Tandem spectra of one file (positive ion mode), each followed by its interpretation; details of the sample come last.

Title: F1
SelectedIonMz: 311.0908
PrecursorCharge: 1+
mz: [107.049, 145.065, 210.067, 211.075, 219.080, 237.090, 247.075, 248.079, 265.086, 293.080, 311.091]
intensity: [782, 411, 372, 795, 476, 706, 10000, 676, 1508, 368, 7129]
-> Ion C18H15O5+, likely [M+H]+ of C18H14O5; structure open. RT 191 s.
Peak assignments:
- 107.049 = C7H7O+
- 145.065 = C10H9O+ loss of C8H6O4
- 211.075 = C14H11O2+ loss of C4H4O3
- 219.080 = C16H11O+ loss of C2H4O4
- 237.090 = C16H13O2+ loss of C2H2O3
- 247.075 = C17H11O2+ loss of CH2O2 + H2O
- 265.086 = C17H13O3+ loss of CH2O2
- 311.091 = precursor

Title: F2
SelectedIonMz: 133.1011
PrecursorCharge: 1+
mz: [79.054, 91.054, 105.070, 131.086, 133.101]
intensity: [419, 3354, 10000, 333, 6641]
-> The ion is C10H13+. RT 192 s.
Peak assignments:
- 79.054 = C6H7+ loss of C4H6
- 91.054 = C7H7+ loss of C3H6
- 105.070 = C8H9+ loss of C2H4
- 133.101 = precursor

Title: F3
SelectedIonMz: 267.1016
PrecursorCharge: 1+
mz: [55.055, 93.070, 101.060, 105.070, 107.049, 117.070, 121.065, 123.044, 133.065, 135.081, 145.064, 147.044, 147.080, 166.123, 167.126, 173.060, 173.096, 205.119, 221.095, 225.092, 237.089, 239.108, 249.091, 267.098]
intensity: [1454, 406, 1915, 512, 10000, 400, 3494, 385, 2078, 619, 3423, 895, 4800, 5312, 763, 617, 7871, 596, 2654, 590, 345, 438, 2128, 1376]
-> The ion is C17H15O3+. RT 192 s.
Peak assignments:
- 55.055 = C4H7+
- 93.070 = C7H9+ loss of C10H6O3
- 101.060 = C5H9O2+ loss of C12H6O
- 105.070 = C8H9+ loss of C9H6O3
- 107.049 = C7H7O+ loss of C10H8O2
- 117.070 = C9H9+ loss of C8H6O3
- 121.065 = C8H9O+ loss of C9H6O2
- 133.065 = C9H9O+ loss of C8H6O2
- 135.081 = C9H11O+ loss of C8H4O2
- 145.064 = C10H9O+ loss of C7H6O2
- 147.044 = C9H7O2+ loss of C8H8O
- 147.080 = C10H11O+ loss of C7H4O2
- 173.060 = C11H9O2+ loss of C6H6O
- 221.095 = C16H13O+ loss of CH2O2
- 225.092 = C15H13O2+ loss of C2H2O
- 239.108 = C16H15O2+ loss of CO
- 249.091 = C17H13O2+ loss of H2O

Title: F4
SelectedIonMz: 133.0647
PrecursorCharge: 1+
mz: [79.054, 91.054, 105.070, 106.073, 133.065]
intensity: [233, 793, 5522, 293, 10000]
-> The ion is C9H9O+. RT 193 s.
Peak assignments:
- 79.054 = C6H7+ loss of C3H2O
- 91.054 = C7H7+ loss of C2H2O
- 105.070 = C8H9+ loss of CO
- 133.065 = precursor

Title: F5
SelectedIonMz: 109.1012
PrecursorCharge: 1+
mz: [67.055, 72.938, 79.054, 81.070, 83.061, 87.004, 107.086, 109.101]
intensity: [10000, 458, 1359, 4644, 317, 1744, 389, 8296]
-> The ion is C8H13+. May be an in-source fragment. RT 193 s.
Peak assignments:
- 67.055 = C5H7+ loss of C3H6
- 79.054 = C6H7+ loss of C2H6
- 81.070 = C6H9+ loss of C2H4
- 109.101 = precursor

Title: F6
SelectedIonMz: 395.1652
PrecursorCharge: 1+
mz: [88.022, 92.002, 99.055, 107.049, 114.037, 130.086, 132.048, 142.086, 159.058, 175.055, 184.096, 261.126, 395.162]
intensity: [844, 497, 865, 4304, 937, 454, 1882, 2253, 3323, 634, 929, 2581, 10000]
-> The ion is C19H27N2O5S+. RT 194 s.
Peak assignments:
- 88.022 = C3H6NS+
- 99.055 = C4H7N2O+
- 107.049 = C7H7O+
- 114.037 = C5H8NS+
- 130.086 = C6H12NO2+
- 132.048 = C5H10NOS+
- 142.086 = C7H12NO2+
- 159.058 = C6H11N2OS+
- 184.096 = C9H14NO3+
- 261.126 = C11H21N2O3S+ loss of C8H6O2
- 395.162 = precursor

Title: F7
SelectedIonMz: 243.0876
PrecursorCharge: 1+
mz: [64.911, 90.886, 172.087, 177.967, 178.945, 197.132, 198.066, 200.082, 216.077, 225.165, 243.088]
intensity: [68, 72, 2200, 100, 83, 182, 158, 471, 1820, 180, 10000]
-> [M+H]+ of C12H10N4O2: lumichrome, Cc1cc2nc3[nH]c(=O)[nH]c(=O)c3nc2cc1C. Class: Pteridines and derivatives. RT 194 s.
Peak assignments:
- 172.087 = C10H10N3+ loss of C2HNO2
- 198.066 = C11H8N3O+ loss of CH3NO
- 200.082 = C11H10N3O+ loss of HNCO
- 216.077 = C11H10N3O2+ loss of HCN
- 243.088 = precursor
Candidates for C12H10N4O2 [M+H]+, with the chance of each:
- 93% lumichrome, Cc1cc2nc3[nH]c(=O)[nH]c(=O)c3nc2cc1C
- 7% not listed

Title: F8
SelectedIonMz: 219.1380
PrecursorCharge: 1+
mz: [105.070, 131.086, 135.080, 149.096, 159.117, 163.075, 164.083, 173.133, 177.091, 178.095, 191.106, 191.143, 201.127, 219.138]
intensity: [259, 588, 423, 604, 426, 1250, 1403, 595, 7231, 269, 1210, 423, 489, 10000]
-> The ion is C14H19O2+. RT 195 s.
Peak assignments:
- 131.086 = C10H11+ loss of C4H8O2
- 135.080 = C9H11O+ loss of C5H8O
- 149.096 = C10H13O+ loss of C4H6O
- 159.117 = C12H15+ loss of C2H4O2
- 163.075 = C10H11O2+ loss of C4H8
- 164.083 = C10H12O2+•
- 173.133 = C13H17+ loss of CH2O2
- 177.091 = C11H13O2+ loss of C3H6
- 191.106 = C12H15O2+ loss of C2H4
- 191.143 = C13H19O+ loss of CO
- 201.127 = C14H17O+ loss of H2O
- 219.138 = precursor
Candidates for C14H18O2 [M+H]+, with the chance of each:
- 12% 2,2,7,7-tetramethyl-3,6-dihydrofuro[3,2-g][1]benzofuran, CC1(C)Cc2ccc3c(c2O1)OC(C)(C)C3
- 5% 3,8-dimethyl-2,3,4,7,8,9-hexahydropyrano[2,3-g]chromene, CC1COc2cc3c(cc2C1)OCC(C)C3
- 4% 2,2-dimethyl-7-(2-methylprop-2-enoxy)-3H-1-benzofuran, C=C(C)COc1cccc2c1OC(C)(C)C2
- 79% not listed

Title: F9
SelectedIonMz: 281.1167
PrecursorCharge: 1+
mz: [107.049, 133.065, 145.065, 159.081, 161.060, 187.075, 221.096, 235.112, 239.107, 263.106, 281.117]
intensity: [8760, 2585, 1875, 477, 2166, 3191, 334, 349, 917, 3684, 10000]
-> The ion is C18H17O3+. RT 195 s.
Peak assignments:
- 107.049 = C7H7O+ loss of C11H10O2
- 133.065 = C9H9O+ loss of C9H8O2
- 145.065 = C10H9O+ loss of C8H8O2
- 159.081 = C11H11O+ loss of C7H6O2
- 161.060 = C10H9O2+ loss of C8H8O
- 187.075 = C12H11O2+ loss of C6H6O
- 239.107 = C16H15O2+ loss of C2H2O
- 263.106 = C18H15O2+ loss of H2O
- 281.117 = precursor

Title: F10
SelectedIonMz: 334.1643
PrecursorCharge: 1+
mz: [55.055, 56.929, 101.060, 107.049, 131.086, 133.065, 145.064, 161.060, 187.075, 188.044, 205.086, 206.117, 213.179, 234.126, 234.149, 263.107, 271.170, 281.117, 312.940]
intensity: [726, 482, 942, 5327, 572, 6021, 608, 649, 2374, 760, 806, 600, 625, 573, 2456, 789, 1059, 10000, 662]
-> The ion is C18H24NO5+. RT 196 s.
Peak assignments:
- 55.055 = C4H7+
- 101.060 = C5H9O2+
- 107.049 = C7H7O+
- 131.086 = C10H11+
- 133.065 = C9H9O+
- 145.064 = C10H9O+ loss of C8H15NO4
- 161.060 = C10H9O2+ loss of C8H15NO3
- 187.075 = C12H11O2+ loss of C6H13NO3
- 205.086 = C12H13O3+ loss of C6H11NO2
- 206.117 = C12H16NO2+ loss of C6H8O3
- 234.149 = C14H20NO2+ loss of C4H4O3
- 263.107 = C18H15O2+ loss of H9NO3
- 281.117 = C18H17O3+ loss of 2 H2O + NH3

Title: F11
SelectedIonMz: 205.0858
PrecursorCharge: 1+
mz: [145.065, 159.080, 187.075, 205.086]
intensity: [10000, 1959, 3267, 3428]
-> The ion is C12H13O3+. RT 196 s.
Peak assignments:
- 145.065 = C10H9O+ loss of C2H4O2
- 159.080 = C11H11O+ loss of CH2O2
- 187.075 = C12H11O2+ loss of H2O
- 205.086 = precursor

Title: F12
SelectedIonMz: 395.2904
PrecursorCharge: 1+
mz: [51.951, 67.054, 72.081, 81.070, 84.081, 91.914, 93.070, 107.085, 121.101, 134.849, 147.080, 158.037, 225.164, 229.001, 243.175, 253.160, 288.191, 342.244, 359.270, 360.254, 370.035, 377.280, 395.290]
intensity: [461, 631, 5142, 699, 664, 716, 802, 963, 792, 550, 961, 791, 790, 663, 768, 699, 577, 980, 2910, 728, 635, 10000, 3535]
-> Ion C22H39N2O4+, likely [M+H]+ of C22H38N2O4; structure open. RT 200 s.
Peak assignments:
- 67.054 = C5H7+
- 72.081 = C4H10N+
- 81.070 = C6H9+
- 84.081 = C5H10N+
- 93.070 = C7H9+
- 107.085 = C8H11+
- 121.101 = C9H13+
- 147.080 = C10H11O+
- 342.244 = C22H32NO2+ loss of 2 H2O + NH3
- 359.270 = C22H35N2O2+ loss of 2 H2O
- 360.254 = C22H34NO3+ loss of H2O + NH3
- 377.280 = C22H37N2O3+ loss of H2O
- 395.290 = precursor

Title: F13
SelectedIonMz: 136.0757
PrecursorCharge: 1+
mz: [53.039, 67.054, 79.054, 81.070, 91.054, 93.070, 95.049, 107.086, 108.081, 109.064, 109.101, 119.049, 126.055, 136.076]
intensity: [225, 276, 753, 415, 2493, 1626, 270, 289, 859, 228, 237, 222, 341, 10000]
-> The ion is C8H10NO+. RT 200 s.
Peak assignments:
- 53.039 = C4H5+ loss of C4H5NO
- 67.054 = C5H7+ loss of C3H3NO
- 79.054 = C6H7+ loss of C2H3NO
- 81.070 = C6H9+ loss of C2HNO
- 91.054 = C7H7+ loss of CH3NO
- 93.070 = C7H9+ loss of HNCO
- 95.049 = C6H7O+ loss of C2H3N
- 108.081 = C7H10N+ loss of CO
- 109.064 = C7H9O+ loss of HCN
- 119.049 = C8H7O+ loss of NH3
- 136.076 = precursor

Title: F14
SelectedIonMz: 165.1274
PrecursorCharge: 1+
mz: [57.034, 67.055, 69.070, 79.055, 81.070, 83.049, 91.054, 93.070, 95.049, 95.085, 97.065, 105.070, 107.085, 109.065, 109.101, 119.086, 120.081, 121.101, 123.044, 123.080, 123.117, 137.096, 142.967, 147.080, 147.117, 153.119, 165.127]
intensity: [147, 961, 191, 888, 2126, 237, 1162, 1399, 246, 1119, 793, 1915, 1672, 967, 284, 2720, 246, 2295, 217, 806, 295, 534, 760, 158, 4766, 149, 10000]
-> The ion is C11H17O+. RT 202 s.
Peak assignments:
- 67.055 = C5H7+ loss of C6H10O
- 69.070 = C5H9+ loss of C6H8O
- 79.055 = C6H7+ loss of C5H10O
- 81.070 = C6H9+ loss of C5H8O
- 83.049 = C5H7O+ loss of C6H10
- 91.054 = C7H7+ loss of C4H10O
- 93.070 = C7H9+ loss of C4H8O
- 95.049 = C6H7O+ loss of C5H10
- 95.085 = C7H11+ loss of C4H6O
- 97.065 = C6H9O+ loss of C5H8
- 105.070 = C8H9+ loss of C3H8O
- 107.085 = C8H11+ loss of C3H6O
- 109.065 = C7H9O+ loss of C4H8
- 109.101 = C8H13+ loss of C3H4O
- 119.086 = C9H11+ loss of C2H6O
- 121.101 = C9H13+ loss of C2H4O
- 123.080 = C8H11O+ loss of C3H6
- 123.117 = C9H15+ loss of C2H2O
- 137.096 = C9H13O+ loss of C2H4
- 147.117 = C11H15+ loss of H2O
- 165.127 = precursor

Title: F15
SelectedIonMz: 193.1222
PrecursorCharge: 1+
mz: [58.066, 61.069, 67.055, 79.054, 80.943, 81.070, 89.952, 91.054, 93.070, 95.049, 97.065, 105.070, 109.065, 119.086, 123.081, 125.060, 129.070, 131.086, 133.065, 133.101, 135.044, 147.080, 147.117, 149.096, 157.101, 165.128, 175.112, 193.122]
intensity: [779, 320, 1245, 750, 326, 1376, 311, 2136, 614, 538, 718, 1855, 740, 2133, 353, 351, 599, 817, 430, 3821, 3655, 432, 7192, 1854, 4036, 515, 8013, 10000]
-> The ion is C12H17O2+. RT 202 s.
Peak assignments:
- 67.055 = C5H7+ loss of C7H10O2
- 79.054 = C6H7+ loss of C6H10O2
- 81.070 = C6H9+ loss of C6H8O2
- 91.054 = C7H7+ loss of C5H10O2
- 93.070 = C7H9+ loss of C5H8O2
- 95.049 = C6H7O+ loss of C6H10O
- 97.065 = C6H9O+ loss of C6H8O
- 105.070 = C8H9+ loss of C4H8O2
- 109.065 = C7H9O+ loss of C5H8O
- 119.086 = C9H11+ loss of C3H6O2
- 123.081 = C8H11O+ loss of C4H6O
- 125.060 = C7H9O2+ loss of C5H8
- 129.070 = C10H9+ loss of C2H8O2
- 131.086 = C10H11+ loss of C2H6O2
- 133.065 = C9H9O+ loss of C3H8O
- 133.101 = C10H13+ loss of C2H4O2
- 135.044 = C8H7O2+ loss of C4H10
- 147.080 = C10H11O+ loss of C2H6O
- 147.117 = C11H15+ loss of CH2O2
- 149.096 = C10H13O+ loss of C2H4O
- 157.101 = C12H13+ loss of 2 H2O
- 165.128 = C11H17O+ loss of CO
- 175.112 = C12H15O+ loss of H2O
- 193.122 = precursor

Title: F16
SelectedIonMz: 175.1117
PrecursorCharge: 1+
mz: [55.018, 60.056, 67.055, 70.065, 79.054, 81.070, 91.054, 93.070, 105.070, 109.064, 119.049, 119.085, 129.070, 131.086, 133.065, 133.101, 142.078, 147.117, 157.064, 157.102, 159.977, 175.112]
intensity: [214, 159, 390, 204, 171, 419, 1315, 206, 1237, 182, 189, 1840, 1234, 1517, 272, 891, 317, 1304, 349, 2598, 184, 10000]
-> The ion is C12H15O+. RT 202 s.
Peak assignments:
- 55.018 = C3H3O+ loss of C9H12
- 67.055 = C5H7+ loss of C7H8O
- 79.054 = C6H7+ loss of C6H8O
- 81.070 = C6H9+ loss of C6H6O
- 91.054 = C7H7+ loss of C5H8O
- 93.070 = C7H9+ loss of C5H6O
- 105.070 = C8H9+ loss of C4H6O
- 109.064 = C7H9O+ loss of C5H6
- 119.049 = C8H7O+ loss of C4H8
- 119.085 = C9H11+ loss of C3H4O
- 129.070 = C10H9+ loss of C2H6O
- 131.086 = C10H11+ loss of C2H4O
- 133.065 = C9H9O+ loss of C3H6
- 133.101 = C10H13+ loss of C2H2O
- 142.078 = C11H10+•
- 147.117 = C11H15+ loss of CO
- 157.102 = C12H13+ loss of H2O
- 175.112 = precursor

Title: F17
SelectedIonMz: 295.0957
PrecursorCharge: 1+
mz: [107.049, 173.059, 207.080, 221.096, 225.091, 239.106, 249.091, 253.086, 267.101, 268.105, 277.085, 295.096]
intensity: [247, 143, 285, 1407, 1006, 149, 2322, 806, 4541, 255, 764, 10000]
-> The ion is C18H15O4+. RT 204 s.
Peak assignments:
- 107.049 = C7H7O+ loss of C11H8O3
- 207.080 = C15H11O+ loss of C3H4O3
- 221.096 = C16H13O+ loss of C2H2O3
- 225.091 = C15H13O2+ loss of C3H2O2
- 249.091 = C17H13O2+ loss of CH2O2
- 253.086 = C16H13O3+ loss of C2H2O
- 267.101 = C17H15O3+ loss of CO
- 277.085 = C18H13O3+ loss of H2O
- 295.096 = precursor

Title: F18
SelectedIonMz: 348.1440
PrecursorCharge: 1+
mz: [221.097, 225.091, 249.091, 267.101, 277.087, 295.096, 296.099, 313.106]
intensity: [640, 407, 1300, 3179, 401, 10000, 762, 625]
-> The ion is C18H22NO6+. RT 204 s.
Peak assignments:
- 221.097 = C16H13O+ loss of C2H9NO5
- 225.091 = C15H13O2+ loss of C3H9NO4
- 249.091 = C17H13O2+ loss of CH9NO4
- 267.101 = C17H15O3+ loss of CH7NO3
- 277.087 = C18H13O3+ loss of H9NO3
- 295.096 = C18H15O4+ loss of 2 H2O + NH3

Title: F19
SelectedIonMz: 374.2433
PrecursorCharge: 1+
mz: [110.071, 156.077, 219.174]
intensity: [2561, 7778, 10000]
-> Ion C21H32N3O3+, likely [M+H]+ of C21H31N3O3; structure open. RT 207 s.
Peak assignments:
- 110.071 = C5H8N3+
- 156.077 = C6H10N3O2+
- 219.174 = C15H23O+ loss of C6H9N3O2
Candidates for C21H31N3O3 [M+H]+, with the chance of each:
- 20% CC(C)(C)c1cc(CNC(Cc2cnc[nH]2)C(=O)O)cc(C(C)(C)C)c1O (in silico)
- 80% not listed

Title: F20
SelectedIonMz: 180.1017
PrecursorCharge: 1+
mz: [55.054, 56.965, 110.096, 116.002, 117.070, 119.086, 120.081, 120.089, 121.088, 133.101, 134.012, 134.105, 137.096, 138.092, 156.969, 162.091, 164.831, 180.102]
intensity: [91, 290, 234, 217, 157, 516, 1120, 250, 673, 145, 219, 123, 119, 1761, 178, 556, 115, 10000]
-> The ion is C10H14NO2+. RT 208 s.
Peak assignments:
- 55.054 = C4H7+ loss of C6H7NO2
- 110.096 = C7H12N+ loss of C3H2O2
- 117.070 = C9H9+ loss of CH5NO2
- 119.086 = C9H11+ loss of CH3NO2
- 120.081 = C8H10N+ loss of C2H4O2
- 121.088 = C8H11N+•
- 137.096 = C9H13O+ loss of HNCO
- 138.092 = C8H12NO+ loss of C2H2O
- 162.091 = C10H12NO+ loss of H2O
- 180.102 = precursor

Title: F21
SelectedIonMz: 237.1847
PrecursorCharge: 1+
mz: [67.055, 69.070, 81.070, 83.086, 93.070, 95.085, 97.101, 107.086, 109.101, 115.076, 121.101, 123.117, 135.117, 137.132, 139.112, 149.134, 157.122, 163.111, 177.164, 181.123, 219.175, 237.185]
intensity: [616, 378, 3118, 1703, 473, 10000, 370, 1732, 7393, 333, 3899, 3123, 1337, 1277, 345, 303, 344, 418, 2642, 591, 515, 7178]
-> The ion is C15H25O2+. RT 208 s.
Peak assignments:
- 67.055 = C5H7+ loss of C10H18O2
- 81.070 = C6H9+ loss of C9H16O2
- 83.086 = C6H11+ loss of C9H14O2
- 93.070 = C7H9+ loss of C8H16O2
- 95.085 = C7H11+ loss of C8H14O2
- 107.086 = C8H11+ loss of C7H14O2
- 109.101 = C8H13+ loss of C7H12O2
- 121.101 = C9H13+ loss of C6H12O2
- 123.117 = C9H15+ loss of C6H10O2
- 135.117 = C10H15+ loss of C5H10O2
- 137.132 = C10H17+ loss of C5H8O2
- 163.111 = C11H15O+ loss of C4H10O
- 177.164 = C13H21+ loss of C2H4O2
- 181.123 = C11H17O2+ loss of C4H8
- 219.175 = C15H23O+ loss of H2O
- 237.185 = precursor

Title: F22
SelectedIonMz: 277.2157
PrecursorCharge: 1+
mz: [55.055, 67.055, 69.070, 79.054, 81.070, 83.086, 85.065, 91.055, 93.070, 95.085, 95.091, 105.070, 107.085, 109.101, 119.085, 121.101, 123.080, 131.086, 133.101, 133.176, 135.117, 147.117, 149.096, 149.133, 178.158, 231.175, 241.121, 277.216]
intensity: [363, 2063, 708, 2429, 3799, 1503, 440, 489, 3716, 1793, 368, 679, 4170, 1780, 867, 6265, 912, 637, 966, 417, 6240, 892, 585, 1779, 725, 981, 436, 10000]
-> The ion is C18H29O2+. RT 208 s.
Peak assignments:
- 55.055 = C4H7+
- 67.055 = C5H7+
- 69.070 = C5H9+
- 79.054 = C6H7+ loss of C12H22O2
- 81.070 = C6H9+ loss of C12H20O2
- 83.086 = C6H11+ loss of C12H18O2
- 85.065 = C5H9O+ loss of C13H20O
- 91.055 = C7H7+ loss of C11H22O2
- 93.070 = C7H9+ loss of C11H20O2
- 95.085 = C7H11+ loss of C11H18O2
- 105.070 = C8H9+ loss of C10H20O2
- 107.085 = C8H11+ loss of C10H18O2
- 109.101 = C8H13+ loss of C10H16O2
- 119.085 = C9H11+ loss of C9H18O2
- 121.101 = C9H13+ loss of C9H16O2
- 123.080 = C8H11O+ loss of C10H18O
- 131.086 = C10H11+ loss of C8H18O2
- 133.101 = C10H13+ loss of C8H16O2
- 135.117 = C10H15+ loss of C8H14O2
- 147.117 = C11H15+ loss of C7H14O2
- 149.096 = C10H13O+ loss of C8H16O
- 149.133 = C11H17+ loss of C7H12O2
- 231.175 = C16H23O+ loss of C2H6O
- 277.216 = precursor

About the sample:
Species: Mus musculus
Acquired on: Q Exactive
Preparation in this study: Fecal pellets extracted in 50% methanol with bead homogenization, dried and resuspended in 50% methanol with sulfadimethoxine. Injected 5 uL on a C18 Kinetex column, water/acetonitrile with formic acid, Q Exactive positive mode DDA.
Sample: strain: C57BL/6N; latitude and longitude as deposited: 40.10 N, 107.25 W; treatment: heat-killed Mycobacterium vaccae immunization (vs vehicle); method: C18 reverse phase, positive mode, Q Exactive; setting: normal light:dark cycle; time: day 62; social defeat: SHC; material: feces
Project: ONR Primary - Stool
Keywords: GNPS, stool, sleep, metabolomics
